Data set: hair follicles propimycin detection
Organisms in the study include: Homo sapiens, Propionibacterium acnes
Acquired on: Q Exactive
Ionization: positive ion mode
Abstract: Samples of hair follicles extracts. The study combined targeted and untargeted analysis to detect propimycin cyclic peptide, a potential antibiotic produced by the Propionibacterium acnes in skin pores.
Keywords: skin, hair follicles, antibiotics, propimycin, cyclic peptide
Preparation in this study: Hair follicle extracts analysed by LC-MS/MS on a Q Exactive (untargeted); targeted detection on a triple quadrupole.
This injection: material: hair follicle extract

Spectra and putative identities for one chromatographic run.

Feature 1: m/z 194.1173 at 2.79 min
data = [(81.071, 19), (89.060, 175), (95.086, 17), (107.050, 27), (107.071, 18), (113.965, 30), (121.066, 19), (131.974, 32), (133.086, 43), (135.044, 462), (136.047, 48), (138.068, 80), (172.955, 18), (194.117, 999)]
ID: The ion is C11H16NO2+. Confidence 0.99.
Annotated peaks: 81.071 C6H9+ | 135.044 C8H7O2+ | 138.068 C8H10O2+• | 194.117 precursor

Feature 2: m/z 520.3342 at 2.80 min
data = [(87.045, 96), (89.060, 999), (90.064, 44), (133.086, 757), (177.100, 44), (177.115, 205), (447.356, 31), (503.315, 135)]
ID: The ion is C22H50NO12+. Class: Organooxygen compounds. Confidence 0.98.
Annotated peaks: 87.045 C4H7O2+ | 89.060 C4H9O2+ | 133.086 C6H13O3+ | 177.115 C11H15NO+•

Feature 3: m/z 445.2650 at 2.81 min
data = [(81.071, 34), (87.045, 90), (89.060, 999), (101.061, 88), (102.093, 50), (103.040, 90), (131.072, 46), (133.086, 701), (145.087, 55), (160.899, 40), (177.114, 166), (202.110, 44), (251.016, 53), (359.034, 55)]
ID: Likely formula C19H40O11 ([M+H]+, ion C19H41O11+). Class: Glycerolipids. Confidence 0.96.
Annotated peaks: 87.045 C4H7O2+ | 89.060 C4H9O2+ | 101.061 C5H9O2+ | 103.040 C4H7O3+ | 133.086 C6H13O3+

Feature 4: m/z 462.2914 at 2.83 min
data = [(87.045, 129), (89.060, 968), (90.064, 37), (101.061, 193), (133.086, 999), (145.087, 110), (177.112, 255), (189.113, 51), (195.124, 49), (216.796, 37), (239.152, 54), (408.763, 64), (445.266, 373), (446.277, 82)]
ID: Likely formula C19H40O11 ([M+NH4]+, ion C19H44NO11+). Class: Glycerolipids. Confidence 0.96.
Annotated peaks: 87.045 C4H7O2+ | 89.060 C4H9O2+ | 133.086 C6H13O3+ | 145.087 C7H13O3+ | 177.112 C8H17O4+ | 189.113 C9H17O4+ | 445.266 C19H41O11+
Structure candidates for C19H40O11 [M+NH4]+, most likely first: OCCOCCOCCOCCOCC(O)COCCOCCOCCOCCO (in silico) (0.06) | OCCOCCOCCOCCOCCOCC(O)COCCOCCOCCO (in silico) (0.05) | not listed (0.89)

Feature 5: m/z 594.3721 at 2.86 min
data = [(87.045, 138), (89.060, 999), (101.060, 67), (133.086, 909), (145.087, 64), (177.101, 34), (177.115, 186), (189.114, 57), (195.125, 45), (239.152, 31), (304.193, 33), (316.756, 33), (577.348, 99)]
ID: Likely formula C25H52O14 ([M+NH4]+, ion C25H56NO14+). Class: Glycerolipids. Confidence 0.97.
Annotated peaks: 87.045 C4H7O2+ | 89.060 C4H9O2+ | 101.060 C5H9O2+ | 133.086 C6H13O3+ | 145.087 C7H13O3+ | 177.115 C11H15NO+•
Structure candidates for C25H52O14 [M+NH4]+, most likely first: OCCOCCOCCOCCOCCOCCOCC(O)COCCOCCOCCOCCOCCO (in silico) (0.07) | OCCOCCOCCOCCOCCOCCOCCOCCOCCOCCOCCOCC(O)CO (in silico) (0.05) | COC(O)COCCOCCOCCOCCOCCOCCOCCOCCOCCOCCOCCO (0.04) | OCCOCCOCCOCCOCCOCCOCCOCC(O)COCCOCCOCCOCCO (in silico) (0.03) | not listed (0.81)

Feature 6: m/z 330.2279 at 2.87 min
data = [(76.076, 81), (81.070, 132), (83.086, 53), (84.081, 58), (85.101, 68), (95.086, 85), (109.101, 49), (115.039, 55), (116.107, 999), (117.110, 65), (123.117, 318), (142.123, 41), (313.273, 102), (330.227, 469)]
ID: Likely formula C17H31NO5 ([M+H]+, ion C17H32NO5+). Class: Fatty Acyls. Confidence 0.94.
Annotated peaks: 76.076 C3H10NO+ | 81.070 C6H9+ | 83.086 C6H11+ | 84.081 C5H10N+ | 85.101 C6H13+ | 95.086 C7H11+ | 109.101 C8H13+ | 115.039 C5H7O3+ | 116.107 C6H14NO+ | 142.123 C8H16NO+ | 330.227 precursor
Structure candidates for C17H31NO5 [M+H]+, most likely first: COCCN1C(C)(C)CC(OC(=O)CCCC(=O)O)CC1(C)C (in silico) (0.09) | COCCN1C(C)(C)CC(OC(=O)CCC(=O)OC)CC1(C)C (in silico) (0.06) | not listed (0.85)

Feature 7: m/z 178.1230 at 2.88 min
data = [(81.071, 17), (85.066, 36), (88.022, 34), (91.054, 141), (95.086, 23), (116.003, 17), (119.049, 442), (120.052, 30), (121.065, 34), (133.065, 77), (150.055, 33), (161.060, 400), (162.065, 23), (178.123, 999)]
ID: The ion is C11H16NO+. Confidence 1.00.
Annotated peaks: 85.066 C5H9O+ | 91.054 C7H7+ | 95.086 C7H11+ | 119.049 C8H7O+ | 121.065 C8H9O+ | 133.065 C9H9O+ | 178.123 precursor

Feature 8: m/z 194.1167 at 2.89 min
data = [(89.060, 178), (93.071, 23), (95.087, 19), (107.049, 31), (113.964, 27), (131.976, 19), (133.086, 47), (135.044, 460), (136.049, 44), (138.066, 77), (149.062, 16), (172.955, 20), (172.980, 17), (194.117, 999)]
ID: The ion is C11H16NO2+. Confidence 0.99.
Annotated peaks: 107.049 C7H7O+ | 135.044 C8H7O2+ | 194.117 precursor

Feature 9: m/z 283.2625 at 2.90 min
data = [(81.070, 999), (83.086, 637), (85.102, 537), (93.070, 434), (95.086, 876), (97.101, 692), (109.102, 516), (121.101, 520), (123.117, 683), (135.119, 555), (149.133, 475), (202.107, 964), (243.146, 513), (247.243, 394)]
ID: The ion is C18H35O2+. Confidence 1.00.
Annotated peaks: 81.070 C6H9+ | 83.086 C6H11+ | 85.102 C6H13+ | 93.070 C7H9+ | 95.086 C7H11+ | 97.101 C7H13+ | 247.243 C18H31+

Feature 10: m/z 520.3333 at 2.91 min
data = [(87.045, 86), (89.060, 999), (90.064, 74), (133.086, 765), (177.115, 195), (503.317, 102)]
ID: [M+NH4]+, C22H46O12, O(CCOCCO)CCOCCOCCOCCOCCOCCOCCOCCOCCO, undecaethylene glycol [level 2]. Compound class: Organic oxygen compounds > Organooxygen compounds.
Annotated peaks: 87.045 C4H7O2+ | 89.060 C4H9O2+ (piece *CCOCCO) | 133.086 C6H13O3+ (piece *CCOCCOCCO) | 177.115 C11H15NO+•

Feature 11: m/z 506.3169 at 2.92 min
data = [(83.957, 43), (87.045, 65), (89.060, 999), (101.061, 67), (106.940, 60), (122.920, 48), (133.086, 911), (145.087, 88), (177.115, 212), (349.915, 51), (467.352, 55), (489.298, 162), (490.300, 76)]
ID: The ion is C21H48NO12+. Confidence 1.00.
Annotated peaks: 87.045 C4H7O2+ | 89.060 C4H9O2+ | 101.061 C5H9O2+ | 133.086 C6H13O3+ | 177.115 C11H15NO+•

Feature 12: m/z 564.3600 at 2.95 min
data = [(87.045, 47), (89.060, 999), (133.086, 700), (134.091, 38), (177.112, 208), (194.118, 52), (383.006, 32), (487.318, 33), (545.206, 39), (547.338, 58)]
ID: C24H50O13, [M+NH4]+: dodecaethylene glycol or an isomer (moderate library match). OCCOCCOCCOCCOCCOCCOCCOCCOCCOCCOCCOCCO. (Organooxygen compounds).
Annotated peaks: 87.045 C4H7O2+ | 89.060 C4H9O2+ | 133.086 C6H13O3+ | 177.112 C8H17O4+

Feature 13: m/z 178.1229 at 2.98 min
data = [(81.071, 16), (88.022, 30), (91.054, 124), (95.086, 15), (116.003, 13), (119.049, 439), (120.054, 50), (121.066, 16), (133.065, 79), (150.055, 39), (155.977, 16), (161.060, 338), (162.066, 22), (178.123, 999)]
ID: The ion is C11H16NO+. Confidence 1.00.
Annotated peaks: 91.054 C7H7+ | 119.049 C8H7O+ | 133.065 C9H9O+ | 178.123 precursor

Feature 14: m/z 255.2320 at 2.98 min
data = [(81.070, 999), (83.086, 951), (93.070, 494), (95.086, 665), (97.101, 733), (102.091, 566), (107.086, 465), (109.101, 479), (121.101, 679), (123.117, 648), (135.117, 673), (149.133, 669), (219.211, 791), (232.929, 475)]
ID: The ion is C16H31O2+. Class: Fatty Acyls. Confidence 1.00.
Annotated peaks: 81.070 C6H9+ | 83.086 C6H11+ | 93.070 C7H9+ | 95.086 C7H11+ | 97.101 C7H13+ | 107.086 C8H11+ | 109.101 C8H13+ | 219.211 C16H27+

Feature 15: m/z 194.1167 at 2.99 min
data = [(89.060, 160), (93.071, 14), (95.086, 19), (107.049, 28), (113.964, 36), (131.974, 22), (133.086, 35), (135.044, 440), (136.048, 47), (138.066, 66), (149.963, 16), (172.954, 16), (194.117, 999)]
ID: The ion is C11H16NO2+. Confidence 0.99.
Annotated peaks: 95.086 C7H11+ | 107.049 C7H7O+ | 135.044 C8H7O2+ | 194.117 precursor

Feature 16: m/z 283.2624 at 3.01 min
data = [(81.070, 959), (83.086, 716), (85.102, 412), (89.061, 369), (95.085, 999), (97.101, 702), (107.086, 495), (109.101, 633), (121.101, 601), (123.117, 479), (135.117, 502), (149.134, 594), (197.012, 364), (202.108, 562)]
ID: The ion is C18H35O2+. Confidence 1.00.
Annotated peaks: 81.070 C6H9+ | 83.086 C6H11+ | 85.102 C6H13+ | 95.085 C7H11+ | 97.101 C7H13+ | 107.086 C8H11+ | 109.101 C8H13+

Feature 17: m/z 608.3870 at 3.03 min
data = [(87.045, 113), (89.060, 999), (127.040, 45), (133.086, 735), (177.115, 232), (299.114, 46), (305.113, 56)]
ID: The ion is C26H58NO14+. Class: Organooxygen compounds. Confidence 0.99.
Annotated peaks: 87.045 C4H7O2+ | 89.060 C4H9O2+ | 133.086 C6H13O3+ | 177.115 C11H15NO+• | 299.114 C14H19O7+

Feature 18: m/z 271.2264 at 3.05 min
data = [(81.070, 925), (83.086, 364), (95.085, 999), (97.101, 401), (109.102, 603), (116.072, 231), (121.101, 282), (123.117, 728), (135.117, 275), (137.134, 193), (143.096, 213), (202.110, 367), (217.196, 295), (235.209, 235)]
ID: The ion is C16H31O3+. This ion alone may not settle the call. Confidence 0.93.
Annotated peaks: 81.070 C6H9+ | 83.086 C6H11+ | 95.085 C7H11+ | 97.101 C7H13+ | 217.196 C16H25+

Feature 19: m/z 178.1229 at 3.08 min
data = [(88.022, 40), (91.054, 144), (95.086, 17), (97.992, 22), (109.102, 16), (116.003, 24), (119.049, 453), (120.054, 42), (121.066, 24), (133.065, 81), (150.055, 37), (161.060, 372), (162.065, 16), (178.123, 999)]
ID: The ion is C11H16NO+. Confidence 1.00.
Annotated peaks: 91.054 C7H7+ | 119.049 C8H7O+ | 133.065 C9H9O+ | 178.123 precursor

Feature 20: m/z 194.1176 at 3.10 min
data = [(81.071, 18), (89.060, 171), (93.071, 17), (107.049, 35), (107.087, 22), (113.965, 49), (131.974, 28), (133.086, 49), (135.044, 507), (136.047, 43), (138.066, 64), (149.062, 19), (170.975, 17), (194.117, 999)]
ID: The ion is C11H16NO2+. Confidence 0.99.
Annotated peaks: 107.049 C7H7O+ | 135.044 C8H7O2+ | 194.117 precursor

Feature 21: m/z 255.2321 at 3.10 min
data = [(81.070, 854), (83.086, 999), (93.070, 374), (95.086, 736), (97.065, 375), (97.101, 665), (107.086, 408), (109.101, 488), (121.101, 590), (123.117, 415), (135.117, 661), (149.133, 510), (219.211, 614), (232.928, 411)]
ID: The ion is C16H31O2+. Class: Fatty Acyls. Confidence 1.00.
Annotated peaks: 81.070 C6H9+ | 83.086 C6H11+ | 93.070 C7H9+ | 95.086 C7H11+ | 97.065 C6H9O+ | 97.101 C7H13+ | 107.086 C8H11+ | 109.101 C8H13+ | 219.211 C16H27+

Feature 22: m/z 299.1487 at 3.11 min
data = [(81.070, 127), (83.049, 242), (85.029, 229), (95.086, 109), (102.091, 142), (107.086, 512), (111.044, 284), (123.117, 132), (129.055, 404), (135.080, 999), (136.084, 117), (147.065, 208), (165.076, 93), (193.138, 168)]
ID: Likely formula C15H22O6 ([M+H]+, ion C15H23O6+). Confidence 0.94.
Annotated peaks: 81.070 C6H9+ | 83.049 C5H7O+ | 85.029 C4H5O2+ | 95.086 C7H11+ | 107.086 C8H11+ | 111.044 C6H7O2+ | 129.055 C6H9O3+ | 135.080 C9H11O+ | 147.065 C6H11O4+ | 165.076 C6H13O5+
Structure candidates for C15H22O6 [M+H]+, most likely first: Cc1ccc(C2OCC(O)C(C(O)C(O)CO)O2)cc1C (0.08) | Cc1ccc(C2OC(CO)C(O)C(C(O)CO)O2)cc1C (0.08) | Cc1ccc(C2OCC(O)C(C(O)C(O)CO)O2)c(C)c1 (0.06) | not listed (0.78)

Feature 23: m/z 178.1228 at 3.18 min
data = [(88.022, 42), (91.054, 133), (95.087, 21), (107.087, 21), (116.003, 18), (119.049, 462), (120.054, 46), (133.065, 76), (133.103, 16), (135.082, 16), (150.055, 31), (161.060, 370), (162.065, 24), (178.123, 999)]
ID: The ion is C11H16NO+. Confidence 1.00.
Annotated peaks: 91.054 C7H7+ | 95.087 C7H11+ | 119.049 C8H7O+ | 133.065 C9H9O+ | 178.123 precursor

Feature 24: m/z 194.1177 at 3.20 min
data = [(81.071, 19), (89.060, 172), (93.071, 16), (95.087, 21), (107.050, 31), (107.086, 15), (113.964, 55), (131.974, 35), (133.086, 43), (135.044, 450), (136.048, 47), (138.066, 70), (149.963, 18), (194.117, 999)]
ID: The ion is C11H16NO2+. Confidence 0.99.
Annotated peaks: 81.071 C6H9+ | 95.087 C7H11+ | 135.044 C8H7O2+ | 194.117 precursor

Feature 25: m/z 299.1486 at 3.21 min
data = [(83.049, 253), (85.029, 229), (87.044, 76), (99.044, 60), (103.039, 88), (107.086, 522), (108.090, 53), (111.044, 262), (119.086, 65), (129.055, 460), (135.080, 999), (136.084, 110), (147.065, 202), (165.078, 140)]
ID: Likely formula C15H22O6 ([M+H]+, ion C15H23O6+). Confidence 0.96.
Annotated peaks: 83.049 C5H7O+ | 85.029 C4H5O2+ | 87.044 C4H7O2+ | 99.044 C5H7O2+ | 103.039 C4H7O3+ | 107.086 C8H11+ | 111.044 C6H7O2+ | 119.086 C9H11+ | 129.055 C6H9O3+ | 135.080 C9H11O+ | 147.065 C6H11O4+
Structure candidates for C15H22O6 [M+H]+, most likely first: Cc1ccc(C2OCC(O)C(C(O)C(O)CO)O2)cc1C (0.09) | Cc1ccc(C2OC(CO)C(O)C(C(O)CO)O2)cc1C (0.08) | Cc1ccc(C2OCC(O)C(C(O)C(O)CO)O2)c(C)c1 (0.06) | not listed (0.77)

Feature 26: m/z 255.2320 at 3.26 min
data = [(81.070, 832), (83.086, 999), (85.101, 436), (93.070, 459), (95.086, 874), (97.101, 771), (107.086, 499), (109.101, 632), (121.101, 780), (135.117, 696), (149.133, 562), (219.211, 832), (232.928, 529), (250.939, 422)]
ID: The ion is C16H31O2+. Class: Fatty Acyls. Confidence 1.00.
Annotated peaks: 81.070 C6H9+ | 83.086 C6H11+ | 85.101 C6H13+ | 93.070 C7H9+ | 95.086 C7H11+ | 97.101 C7H13+ | 107.086 C8H11+ | 109.101 C8H13+ | 219.211 C16H27+

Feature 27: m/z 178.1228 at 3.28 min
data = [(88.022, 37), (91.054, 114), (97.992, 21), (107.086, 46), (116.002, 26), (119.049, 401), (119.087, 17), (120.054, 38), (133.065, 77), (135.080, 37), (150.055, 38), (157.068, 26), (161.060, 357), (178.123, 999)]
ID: The ion is C11H16NO+. Confidence 1.00.
Annotated peaks: 91.054 C7H7+ | 107.086 C8H11+ | 119.049 C8H7O+ | 133.065 C9H9O+ | 135.080 C9H11O+ | 178.123 precursor

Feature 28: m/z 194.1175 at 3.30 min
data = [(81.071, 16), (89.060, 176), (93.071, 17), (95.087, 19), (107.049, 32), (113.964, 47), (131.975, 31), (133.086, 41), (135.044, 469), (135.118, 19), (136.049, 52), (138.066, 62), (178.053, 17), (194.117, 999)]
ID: The ion is C11H16NO2+. Confidence 0.99.
Annotated peaks: 95.087 C7H11+ | 107.049 C7H7O+ | 135.044 C8H7O2+ | 194.117 precursor

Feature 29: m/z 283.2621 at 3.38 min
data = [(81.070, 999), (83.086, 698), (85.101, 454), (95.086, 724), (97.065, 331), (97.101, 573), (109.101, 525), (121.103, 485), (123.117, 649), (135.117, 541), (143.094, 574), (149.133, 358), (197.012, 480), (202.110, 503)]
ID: The ion is C18H35O2+. Confidence 1.00.
Annotated peaks: 81.070 C6H9+ | 83.086 C6H11+ | 85.101 C6H13+ | 95.086 C7H11+ | 97.065 C6H9O+ | 97.101 C7H13+ | 109.101 C8H13+

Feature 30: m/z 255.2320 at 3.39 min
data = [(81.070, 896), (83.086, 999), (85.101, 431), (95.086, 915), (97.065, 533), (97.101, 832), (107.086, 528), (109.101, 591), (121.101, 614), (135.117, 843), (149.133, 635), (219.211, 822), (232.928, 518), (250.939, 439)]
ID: The ion is C16H31O2+. Class: Fatty Acyls. Confidence 1.00.
Annotated peaks: 81.070 C6H9+ | 83.086 C6H11+ | 85.101 C6H13+ | 95.086 C7H11+ | 97.065 C6H9O+ | 97.101 C7H13+ | 107.086 C8H11+ | 109.101 C8H13+ | 219.211 C16H27+

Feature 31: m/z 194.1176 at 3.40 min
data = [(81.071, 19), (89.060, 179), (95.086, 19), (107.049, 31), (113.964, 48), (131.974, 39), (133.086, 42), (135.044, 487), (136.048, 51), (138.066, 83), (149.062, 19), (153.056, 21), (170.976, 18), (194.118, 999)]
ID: The ion is C11H16NO2+. Confidence 0.99.
Annotated peaks: 107.049 C7H7O+ | 135.044 C8H7O2+ | 194.118 precursor

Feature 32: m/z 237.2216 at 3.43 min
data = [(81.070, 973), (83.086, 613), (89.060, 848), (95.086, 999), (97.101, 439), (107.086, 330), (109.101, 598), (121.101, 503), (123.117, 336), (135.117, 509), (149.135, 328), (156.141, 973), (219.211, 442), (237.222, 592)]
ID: The ion is C16H29O+. Confidence 1.00.
Annotated peaks: 81.070 C6H9+ | 83.086 C6H11+ | 95.086 C7H11+ | 97.101 C7H13+ | 107.086 C8H11+ | 109.101 C8H13+ | 219.211 C16H27+ | 237.222 precursor

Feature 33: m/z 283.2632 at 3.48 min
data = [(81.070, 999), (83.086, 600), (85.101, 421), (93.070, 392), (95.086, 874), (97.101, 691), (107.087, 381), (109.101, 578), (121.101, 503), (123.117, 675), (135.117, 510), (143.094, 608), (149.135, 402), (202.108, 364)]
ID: The ion is C18H35O2+. Confidence 1.00.
Annotated peaks: 81.070 C6H9+ | 83.086 C6H11+ | 85.101 C6H13+ | 93.070 C7H9+ | 95.086 C7H11+ | 97.101 C7H13+ | 109.101 C8H13+
